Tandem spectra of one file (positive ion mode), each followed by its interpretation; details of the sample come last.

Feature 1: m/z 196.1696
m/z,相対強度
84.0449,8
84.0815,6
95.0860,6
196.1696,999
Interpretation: The ion is C12H22NO+. tR 26.8 min.
Peak formulas, by exact mass: 196.1696: C12H22NO+ (precursor); 95.0860: C7H11+; 84.0815: C5H10N+; 84.0449: C4H6NO+

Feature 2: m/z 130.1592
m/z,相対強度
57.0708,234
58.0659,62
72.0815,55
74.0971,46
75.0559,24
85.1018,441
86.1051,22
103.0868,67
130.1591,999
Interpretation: The ion is C8H20N+. Class: Organonitrogen compounds. tR 26.8 min.
Peak formulas, by exact mass: 130.1591: C8H20N+ (precursor); 85.1018: C6H13+ (loss of C2H7N); 74.0971: C4H12N+ (loss of C4H8); 72.0815: C4H10N+ (loss of C4H10); 58.0659: C3H8N+ (loss of C5H12); 57.0708: C4H9+ (loss of C4H11N)

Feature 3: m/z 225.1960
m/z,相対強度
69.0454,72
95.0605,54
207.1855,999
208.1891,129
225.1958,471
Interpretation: Ion C13H25N2O+, likely [M+H]+ of C13H24N2O; structure open. tR 26.8 min.
Chance of each structure for C13H24N2O [M+H]+: 1-(1H-imidazol-2-yl)decan-1-ol, CCCCCCCCCC(O)c1ncc[nH]1: 0.36; 1-(1H-imidazol-2-yl)decan-2-ol, CCCCCCCCC(O)Cc1ncc[nH]1: 0.12; CCCCCCCCCC(O)c1cnc[nH]1 (in silico): 0.04; something else: 0.48
Peak formulas, by exact mass: 225.1958: C13H25N2O+ (precursor); 207.1855: C13H23N2+ (loss of H2O); 95.0605: C5H7N2+; 69.0454: C3H5N2+

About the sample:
Study organism: Water
Sample: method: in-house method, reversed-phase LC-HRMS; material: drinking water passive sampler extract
Keywords: Network
Repository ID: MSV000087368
